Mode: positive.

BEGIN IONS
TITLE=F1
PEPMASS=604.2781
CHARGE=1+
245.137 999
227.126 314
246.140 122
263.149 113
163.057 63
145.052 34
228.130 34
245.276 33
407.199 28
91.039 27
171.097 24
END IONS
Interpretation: Likely formula C24H42O16 ([M+NH4]+, ion C24H46NO16+). RT = 3.2 min.
Assigned peaks: m/z 227.126 C12H19O4+; m/z 245.137 C12H21O5+; m/z 263.149 C12H23O6+

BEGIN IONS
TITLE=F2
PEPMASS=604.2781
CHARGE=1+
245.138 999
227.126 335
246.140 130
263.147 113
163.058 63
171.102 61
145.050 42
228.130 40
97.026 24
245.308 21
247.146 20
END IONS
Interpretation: Likely formula C24H42O16 ([M+NH4]+, ion C24H46NO16+). RT = 3.2 min.
Assigned peaks: m/z 145.050 C6H9O4+; m/z 163.058 C6H11O5+; m/z 171.102 C9H15O3+; m/z 227.126 C12H19O4+; m/z 245.138 C12H21O5+; m/z 263.147 C12H23O6+

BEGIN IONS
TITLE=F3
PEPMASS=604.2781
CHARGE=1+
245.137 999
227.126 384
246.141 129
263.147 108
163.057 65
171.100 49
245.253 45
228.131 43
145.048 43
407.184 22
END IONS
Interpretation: Likely formula C24H42O16 ([M+NH4]+, ion C24H46NO16+). RT = 3.3 min.
Assigned peaks: m/z 145.048 C6H9O4+; m/z 171.100 C9H15O3+; m/z 227.126 C12H19O4+; m/z 245.137 C12H21O5+; m/z 263.147 C12H23O6+

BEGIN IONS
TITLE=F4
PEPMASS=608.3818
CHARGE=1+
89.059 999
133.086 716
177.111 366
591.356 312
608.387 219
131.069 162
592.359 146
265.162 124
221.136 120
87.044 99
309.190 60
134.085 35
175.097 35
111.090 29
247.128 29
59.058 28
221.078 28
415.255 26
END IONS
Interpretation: Tentative: HO-PEG13-OH (C26H54O14, [M+NH4]+), OCCOCCOCCOCCOCCOCCOCCOCCOCCOCCOCCOCCOCCO, or a close isomer. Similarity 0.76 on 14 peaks. RT = 7.8 min.
Assigned peaks: m/z 87.044 C4H7O2+; m/z 89.059 C4H9O2+; m/z 133.086 C6H13O3+; m/z 177.111 C8H17O4+; m/z 221.136 C10H21O5+; m/z 309.190 C14H29O7+; m/z 608.387 C26H58NO14+ (precursor)

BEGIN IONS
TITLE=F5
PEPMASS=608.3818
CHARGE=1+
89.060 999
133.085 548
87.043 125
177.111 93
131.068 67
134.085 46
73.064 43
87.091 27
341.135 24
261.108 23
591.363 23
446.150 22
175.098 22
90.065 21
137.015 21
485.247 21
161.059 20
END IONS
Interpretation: [M+NH4]+ of C26H54O14: HO-PEG13-OH, OCCOCCOCCOCCOCCOCCOCCOCCOCCOCCOCCOCCOCCO. Likely class: Organooxygen compounds. RT = 7.8 min.
Assigned peaks: m/z 73.064 C4H9O+; m/z 87.043 C4H7O2+; m/z 89.060 C4H9O2+ from *CCOCCO; m/z 133.085 C6H13O3+ from *CCOCCOCCO; m/z 177.111 C8H17O4+ from *CCOCCOCCOCCO
Candidates for C26H54O14 [M+NH4]+, with the chance of each: HO-PEG13-OH, OCCOCCOCCOCCOCCOCCOCCOCCOCCOCCOCCOCCOCCO: 0.95; not listed: 0.05

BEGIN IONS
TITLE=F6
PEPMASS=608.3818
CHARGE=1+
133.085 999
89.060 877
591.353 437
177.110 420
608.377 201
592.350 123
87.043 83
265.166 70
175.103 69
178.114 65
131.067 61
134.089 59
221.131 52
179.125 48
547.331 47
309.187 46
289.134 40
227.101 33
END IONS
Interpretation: Level 3: C26H54O14 | [M+NH4]+ | HO-PEG13-OH or isomer | OCCOCCOCCOCCOCCOCCOCCOCCOCCOCCOCCOCCOCCO. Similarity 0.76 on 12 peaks. RT = 7.8 min.
Assigned peaks: m/z 87.043 C4H7O2+; m/z 89.060 C4H9O2+; m/z 133.085 C6H13O3+; m/z 177.110 C8H17O4+; m/z 591.353 C26H55O14+ loss of NH3; m/z 608.377 C26H58NO14+ (precursor)

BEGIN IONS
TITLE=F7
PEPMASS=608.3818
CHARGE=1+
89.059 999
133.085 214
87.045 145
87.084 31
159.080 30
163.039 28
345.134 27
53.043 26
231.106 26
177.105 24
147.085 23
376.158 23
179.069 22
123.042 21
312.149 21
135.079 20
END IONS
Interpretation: [M+NH4]+ of C26H54O14: HO-PEG13-OH, OCCOCCOCCOCCOCCOCCOCCOCCOCCOCCOCCOCCOCCO. Likely class: Organooxygen compounds. RT = 7.8 min.
Assigned peaks: m/z 87.045 C4H7O2+; m/z 89.059 C4H9O2+ from *CCOCCO; m/z 133.085 C6H13O3+ from *CCOCCOCCO
Candidates for C26H54O14 [M+NH4]+, with the chance of each: HO-PEG13-OH, OCCOCCOCCOCCOCCOCCOCCOCCOCCOCCOCCOCCOCCO: 0.91; not listed: 0.09

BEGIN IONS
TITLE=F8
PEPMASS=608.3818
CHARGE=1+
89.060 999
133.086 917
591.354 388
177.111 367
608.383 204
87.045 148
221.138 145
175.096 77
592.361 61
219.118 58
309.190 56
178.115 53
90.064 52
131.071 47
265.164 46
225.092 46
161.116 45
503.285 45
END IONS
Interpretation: C26H54O14, [M+NH4]+: HO-PEG13-OH or an isomer (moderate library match). OCCOCCOCCOCCOCCOCCOCCOCCOCCOCCOCCOCCOCCO. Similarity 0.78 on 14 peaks. RT = 7.8 min.
Assigned peaks: m/z 89.060 C4H9O2+; m/z 133.086 C6H13O3+; m/z 177.111 C8H17O4+; m/z 221.138 C10H21O5+; m/z 265.164 C12H25O6+; m/z 309.190 C14H29O7+; m/z 591.354 C26H55O14+ loss of NH3; m/z 608.383 C26H58NO14+ (precursor)

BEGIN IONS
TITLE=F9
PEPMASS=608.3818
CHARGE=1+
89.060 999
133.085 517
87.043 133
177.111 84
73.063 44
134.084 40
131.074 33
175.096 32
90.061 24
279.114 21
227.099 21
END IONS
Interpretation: [M+NH4]+ of C26H54O14: HO-PEG13-OH, OCCOCCOCCOCCOCCOCCOCCOCCOCCOCCOCCOCCOCCO. Likely class: Organooxygen compounds. RT = 7.8 min.
Assigned peaks: m/z 73.063 C4H9O+; m/z 87.043 C4H7O2+; m/z 89.060 C4H9O2+ from *CCOCCO; m/z 133.085 C6H13O3+ from *CCOCCOCCO; m/z 177.111 C8H17O4+ from *CCOCCOCCOCCO
Candidates for C26H54O14 [M+NH4]+, with the chance of each: HO-PEG13-OH, OCCOCCOCCOCCOCCOCCOCCOCCOCCOCCOCCOCCOCCO: 0.95; not listed: 0.05

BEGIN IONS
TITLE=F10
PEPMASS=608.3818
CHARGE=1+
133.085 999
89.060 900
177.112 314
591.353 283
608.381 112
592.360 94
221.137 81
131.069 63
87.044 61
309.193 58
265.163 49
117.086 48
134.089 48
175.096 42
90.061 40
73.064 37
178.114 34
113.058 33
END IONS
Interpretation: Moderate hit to HO-PEG13-OH, OCCOCCOCCOCCOCCOCCOCCOCCOCCOCCOCCOCCOCCO; C26H54O14 as [M+NH4]+. The formula is firmer than the structure. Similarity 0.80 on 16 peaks. RT = 7.8 min.
Assigned peaks: m/z 73.064 C4H9O+; m/z 87.044 C4H7O2+; m/z 89.060 C4H9O2+; m/z 133.085 C6H13O3+; m/z 177.112 C8H17O4+; m/z 221.137 C10H21O5+; m/z 265.163 C12H25O6+; m/z 591.353 C26H55O14+ loss of NH3; m/z 608.381 C26H58NO14+ (precursor)

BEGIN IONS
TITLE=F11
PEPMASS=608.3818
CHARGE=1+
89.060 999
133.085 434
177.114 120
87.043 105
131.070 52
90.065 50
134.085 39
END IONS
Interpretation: C26H54O14, [M+NH4]+: HO-PEG13-OH or an isomer (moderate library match). OCCOCCOCCOCCOCCOCCOCCOCCOCCOCCOCCOCCOCCO. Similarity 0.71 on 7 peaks. RT = 7.8 min.
Assigned peaks: m/z 87.043 C4H7O2+; m/z 89.060 C4H9O2+; m/z 133.085 C6H13O3+; m/z 177.114 C11H15NO+•

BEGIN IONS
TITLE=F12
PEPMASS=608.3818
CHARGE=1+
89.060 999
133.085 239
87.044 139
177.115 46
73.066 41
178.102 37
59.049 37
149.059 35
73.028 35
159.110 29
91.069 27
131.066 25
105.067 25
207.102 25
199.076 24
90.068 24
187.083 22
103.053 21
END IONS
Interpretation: [M+NH4]+ of C26H54O14: HO-PEG13-OH, OCCOCCOCCOCCOCCOCCOCCOCCOCCOCCOCCOCCOCCO. Likely class: Organooxygen compounds. RT = 7.9 min.
Assigned peaks: m/z 87.044 C4H7O2+; m/z 89.060 C4H9O2+ from *CCOCCO; m/z 133.085 C6H13O3+ from *CCOCCOCCO
Candidates for C26H54O14 [M+NH4]+, with the chance of each: HO-PEG13-OH, OCCOCCOCCOCCOCCOCCOCCOCCOCCOCCOCCOCCOCCO: 0.92; not listed: 0.08

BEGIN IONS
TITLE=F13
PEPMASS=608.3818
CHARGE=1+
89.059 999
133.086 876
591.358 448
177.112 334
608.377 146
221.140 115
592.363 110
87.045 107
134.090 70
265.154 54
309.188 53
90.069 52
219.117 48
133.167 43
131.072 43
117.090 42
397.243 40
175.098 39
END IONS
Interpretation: Tentative: HO-PEG13-OH (C26H54O14, [M+NH4]+), OCCOCCOCCOCCOCCOCCOCCOCCOCCOCCOCCOCCOCCO, or a close isomer. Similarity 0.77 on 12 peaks. RT = 8.0 min.
Assigned peaks: m/z 89.059 C4H9O2+; m/z 117.090 C6H13O2+; m/z 133.086 C6H13O3+; m/z 177.112 C8H17O4+; m/z 219.117 C17H15+; m/z 221.140 C13H19NO2+•; m/z 608.377 C26H58NO14+ (precursor)

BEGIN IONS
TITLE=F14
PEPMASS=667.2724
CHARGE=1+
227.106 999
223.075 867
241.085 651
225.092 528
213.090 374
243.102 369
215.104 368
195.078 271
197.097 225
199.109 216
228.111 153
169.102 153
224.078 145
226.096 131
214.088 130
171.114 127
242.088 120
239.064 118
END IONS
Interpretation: The ion is C36H43O12+. Another ion of the same compound would help confirm this. RT = 8.5 min.
Assigned peaks: m/z 169.102 C13H13+; m/z 213.090 C14H13O2+; m/z 223.075 C15H11O2+; m/z 227.106 C15H15O2+; m/z 241.085 C15H13O3+; m/z 243.102 C15H15O3+

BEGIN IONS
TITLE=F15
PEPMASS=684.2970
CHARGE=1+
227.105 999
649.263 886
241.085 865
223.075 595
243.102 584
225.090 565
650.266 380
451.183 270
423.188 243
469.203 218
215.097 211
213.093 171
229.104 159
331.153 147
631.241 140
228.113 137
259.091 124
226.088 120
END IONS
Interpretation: The ion is C36H46NO12+. RT = 8.5 min.
Assigned peaks: m/z 223.075 C15H11O2+; m/z 227.105 C15H15O2+; m/z 228.113 C15H16O2+•; m/z 229.104 C11H17O5+; m/z 241.085 C15H13O3+; m/z 243.102 C15H15O3+; m/z 331.153 C19H23O5+; m/z 423.188 C21H29NO8+•; m/z 451.183 C22H29NO9+•; m/z 469.203 C23H33O10+; m/z 649.263 C36H41O11+ loss of H2O + NH3

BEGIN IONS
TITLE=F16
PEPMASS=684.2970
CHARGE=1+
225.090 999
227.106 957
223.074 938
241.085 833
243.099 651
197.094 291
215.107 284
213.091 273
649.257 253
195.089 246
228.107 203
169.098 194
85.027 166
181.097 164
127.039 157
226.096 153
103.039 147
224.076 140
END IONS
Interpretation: The ion is C36H46NO12+. RT = 8.5 min.
Assigned peaks: m/z 85.027 C4H5O2+; m/z 103.039 C4H7O3+; m/z 127.039 C6H7O3+; m/z 195.089 C10H13NO3+•; m/z 197.094 C14H13O+; m/z 213.091 C14H13O2+; m/z 215.107 C14H15O2+; m/z 223.074 C15H11O2+; m/z 227.106 C15H15O2+; m/z 241.085 C15H13O3+; m/z 243.099 C15H15O3+; m/z 649.257 C36H41O11+ loss of H2O + NH3

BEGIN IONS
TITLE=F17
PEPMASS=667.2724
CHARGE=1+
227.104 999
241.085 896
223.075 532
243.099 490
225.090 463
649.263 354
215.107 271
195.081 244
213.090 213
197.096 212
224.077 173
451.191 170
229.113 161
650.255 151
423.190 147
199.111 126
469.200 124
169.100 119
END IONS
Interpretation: The ion is C36H43O12+. Another ion of the same compound would help confirm this. RT = 8.6 min.
Assigned peaks: m/z 169.100 C13H13+; m/z 195.081 C14H11O+; m/z 197.096 C14H13O+; m/z 199.111 C14H15O+; m/z 213.090 C14H13O2+; m/z 215.107 C14H15O2+; m/z 223.075 C15H11O2+; m/z 227.104 C15H15O2+; m/z 241.085 C15H13O3+; m/z 243.099 C15H15O3+; m/z 451.191 C23H31O9+; m/z 469.200 C30H29O5+ loss of C6H14O7; m/z 649.263 C36H41O11+ loss of H2O

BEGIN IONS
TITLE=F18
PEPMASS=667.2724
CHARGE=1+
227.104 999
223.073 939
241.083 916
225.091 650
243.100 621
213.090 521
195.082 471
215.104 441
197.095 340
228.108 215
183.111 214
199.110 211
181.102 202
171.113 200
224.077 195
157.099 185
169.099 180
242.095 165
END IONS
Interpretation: The ion is C36H43O12+. Another ion of the same compound would help confirm this. RT = 8.6 min.
Assigned peaks: m/z 169.099 C13H13+; m/z 181.102 C14H13+; m/z 197.095 C14H13O+; m/z 199.110 C14H15O+; m/z 213.090 C14H13O2+; m/z 215.104 C14H15O2+; m/z 223.073 C15H11O2+; m/z 227.104 C15H15O2+; m/z 241.083 C15H13O3+; m/z 243.100 C15H15O3+

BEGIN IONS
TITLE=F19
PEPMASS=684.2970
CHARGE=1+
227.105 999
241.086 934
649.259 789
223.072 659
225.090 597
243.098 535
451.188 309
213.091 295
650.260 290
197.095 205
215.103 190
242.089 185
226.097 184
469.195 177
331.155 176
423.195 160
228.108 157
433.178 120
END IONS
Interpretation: The ion is C36H46NO12+. RT = 8.6 min.
Assigned peaks: m/z 197.095 C14H13O+; m/z 213.091 C14H13O2+; m/z 226.097 C15H14O2+•; m/z 227.105 C15H15O2+; m/z 241.086 C15H13O3+; m/z 331.155 C22H21NO2+•; m/z 469.195 C22H31NO10+•; m/z 649.259 C36H41O11+ loss of H2O + NH3

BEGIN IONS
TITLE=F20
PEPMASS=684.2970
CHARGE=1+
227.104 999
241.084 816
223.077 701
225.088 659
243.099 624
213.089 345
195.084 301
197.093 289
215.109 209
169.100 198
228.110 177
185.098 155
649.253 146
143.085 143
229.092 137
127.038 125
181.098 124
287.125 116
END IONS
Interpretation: Likely formula C36H42O12 ([M+NH4]+, ion C36H46NO12+). RT = 8.6 min.
Assigned peaks: m/z 127.038 C6H7O3+; m/z 143.085 C11H11+; m/z 169.100 C13H13+; m/z 195.084 C7H15O6+; m/z 213.089 C14H13O2+; m/z 227.104 C15H15O2+; m/z 241.084 C15H13O3+; m/z 243.099 C15H15O3+; m/z 287.125 C17H19O4+

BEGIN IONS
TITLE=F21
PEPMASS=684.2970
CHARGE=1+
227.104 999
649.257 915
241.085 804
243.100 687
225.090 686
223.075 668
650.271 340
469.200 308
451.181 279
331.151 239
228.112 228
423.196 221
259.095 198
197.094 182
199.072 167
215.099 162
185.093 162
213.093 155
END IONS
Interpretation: The ion is C36H46NO12+. RT = 8.6 min.
Assigned peaks: m/z 197.094 C14H13O+; m/z 223.075 C15H11O2+; m/z 227.104 C15H15O2+; m/z 228.112 C15H16O2+•; m/z 241.085 C15H13O3+; m/z 243.100 C15H15O3+; m/z 259.095 C15H15O4+; m/z 331.151 C19H23O5+; m/z 423.196 C22H31O8+; m/z 649.257 C36H41O11+ loss of H2O + NH3; m/z 650.271 C36H42O11+•

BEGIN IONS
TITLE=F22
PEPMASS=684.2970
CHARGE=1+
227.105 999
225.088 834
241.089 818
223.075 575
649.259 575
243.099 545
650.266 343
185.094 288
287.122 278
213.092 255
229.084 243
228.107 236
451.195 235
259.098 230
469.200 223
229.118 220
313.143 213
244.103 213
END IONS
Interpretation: The ion is C36H46NO12+. RT = 8.6 min.
Assigned peaks: m/z 185.094 C13H13O+; m/z 223.075 C15H11O2+; m/z 227.105 C15H15O2+; m/z 229.084 C14H13O3+; m/z 241.089 C18H11N+•; m/z 243.099 C15H15O3+; m/z 259.098 C18H13NO+•; m/z 313.143 C19H21O4+; m/z 451.195 C23H31O9+; m/z 649.259 C36H41O11+ loss of H2O + NH3; m/z 650.266 C36H42O11+•

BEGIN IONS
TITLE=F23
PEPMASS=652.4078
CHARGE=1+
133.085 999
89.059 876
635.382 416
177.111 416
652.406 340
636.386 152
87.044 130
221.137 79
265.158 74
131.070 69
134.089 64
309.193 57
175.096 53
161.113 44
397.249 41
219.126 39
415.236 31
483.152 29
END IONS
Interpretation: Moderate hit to HO-PEG14-OH, OCCOCCOCCOCCOCCOCCOCCOCCOCCOCCOCCOCCOCCOCCO; C28H58O15 as [M+NH4]+. The formula is firmer than the structure. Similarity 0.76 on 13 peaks. RT = 8.8 min.
Assigned peaks: m/z 87.044 C4H7O2+; m/z 89.059 C4H9O2+; m/z 131.070 C6H11O3+; m/z 133.085 C6H13O3+; m/z 175.096 C8H15O4+; m/z 177.111 C8H17O4+; m/z 221.137 C10H21O5+; m/z 652.406 C28H62NO15+ (precursor)

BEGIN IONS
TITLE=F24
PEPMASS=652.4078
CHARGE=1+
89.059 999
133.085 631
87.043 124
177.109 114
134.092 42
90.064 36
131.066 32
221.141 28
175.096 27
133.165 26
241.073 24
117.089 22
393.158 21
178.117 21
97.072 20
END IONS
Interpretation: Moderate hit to HO-PEG14-OH, OCCOCCOCCOCCOCCOCCOCCOCCOCCOCCOCCOCCOCCOCCO; C28H58O15 as [M+NH4]+. The formula is firmer than the structure. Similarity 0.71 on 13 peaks. RT = 8.8 min.
Assigned peaks: m/z 87.043 C4H7O2+; m/z 89.059 C4H9O2+; m/z 133.085 C6H13O3+; m/z 175.096 C8H15O4+

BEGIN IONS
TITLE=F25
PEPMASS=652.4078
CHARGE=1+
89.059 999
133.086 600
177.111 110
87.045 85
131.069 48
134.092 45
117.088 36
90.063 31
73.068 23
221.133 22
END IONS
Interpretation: [M+NH4]+ of C28H58O15. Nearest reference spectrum HO-PEG14-OH, OCCOCCOCCOCCOCCOCCOCCOCCOCCOCCOCCOCCOCCOCCO; the fit is partial, so an isomer is as likely. RT = 8.8 min.
Assigned peaks: m/z 89.059 C4H9O2+; m/z 131.069 C6H11O3+; m/z 133.086 C6H13O3+; m/z 177.111 C8H17O4+

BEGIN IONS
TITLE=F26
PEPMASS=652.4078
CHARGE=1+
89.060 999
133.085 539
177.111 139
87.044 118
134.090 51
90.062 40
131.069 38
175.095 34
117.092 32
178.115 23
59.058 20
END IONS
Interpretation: Formula C28H58O15, ion [M+NH4]+. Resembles HO-PEG14-OH (C(COCCOCCO)OCCOCCOCCOCCOCCOCCOCCOCCOCCOCCOCCO) but not peak for peak; possibly an isomer. RT = 8.9 min.
Assigned peaks: m/z 87.044 C4H7O2+; m/z 89.060 C4H9O2+; m/z 131.069 C6H11O3+; m/z 133.085 C6H13O3+; m/z 175.095 C8H15O4+; m/z 177.111 C8H17O4+

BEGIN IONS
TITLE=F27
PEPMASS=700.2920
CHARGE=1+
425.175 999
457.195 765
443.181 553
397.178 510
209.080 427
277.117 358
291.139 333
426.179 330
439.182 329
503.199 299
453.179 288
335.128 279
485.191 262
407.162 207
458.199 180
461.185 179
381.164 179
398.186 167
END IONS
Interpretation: Unassigned. RT = 8.9 min

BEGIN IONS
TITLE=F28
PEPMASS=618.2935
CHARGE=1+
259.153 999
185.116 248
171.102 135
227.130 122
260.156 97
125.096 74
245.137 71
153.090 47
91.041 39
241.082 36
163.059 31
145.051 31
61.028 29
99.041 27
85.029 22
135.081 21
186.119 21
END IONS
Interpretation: Likely formula C25H44O16 ([M+NH4]+, ion C25H48NO16+). Likely class: Glycerolipids. RT = 10.6 min.
Assigned peaks: m/z 125.096 C8H13O+; m/z 153.090 C9H13O2+; m/z 171.102 C9H15O3+; m/z 185.116 C10H17O3+; m/z 227.130 C15H17NO+•; m/z 245.137 C12H21O5+; m/z 259.153 C13H23O5+
Candidates for C25H44O16 [M+NH4]+, with the chance of each: COC(=O)CCCCCCCC(=O)OCC(COC1OC(CO)C(O)C(O)C1O)OC1OC(CO)C(O)C(O)C1O (in silico): 0.09; COC(=O)CCCCCCCC(=O)OCC(O)COC1OC(COC2OC(CO)C(O)C(O)C2O)C(O)C(O)C1O (in silico): 0.03; not listed: 0.88

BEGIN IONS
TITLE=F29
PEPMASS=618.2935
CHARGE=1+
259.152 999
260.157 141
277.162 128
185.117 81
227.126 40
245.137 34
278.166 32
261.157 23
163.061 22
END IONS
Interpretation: Likely formula C25H44O16 ([M+NH4]+, ion C25H48NO16+). Likely class: Glycerolipids. RT = 10.6 min.
Assigned peaks: m/z 185.117 C10H17O3+; m/z 259.152 C13H23O5+; m/z 277.162 C13H25O6+
Candidates for C25H44O16 [M+NH4]+, with the chance of each: COC(=O)CCCCCCCC(=O)OCC(COC1OC(CO)C(O)C(O)C1O)OC1OC(CO)C(O)C(O)C1O (in silico): 0.09; COC(=O)CCCCCCCC(=O)OCC(O)COC1OC(COC2OC(CO)C(O)C(O)C2O)C(O)C(O)C1O (in silico): 0.03; not listed: 0.88

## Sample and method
Source: Sarcandra hainanensis
Instrument: 6520B Q-TOF LC/MS
Study design: UPLC-MS/MS profiling of a Sarcandra hainanensis plant extract to discover lindenane sesquiterpenoids. Runs differ only by the precursor m/z range acquired; there is no comparison between experimental groups.
Run details: material: plant extract
Title: UPLC-MS/MS data of Sarcandra hainanensis extract
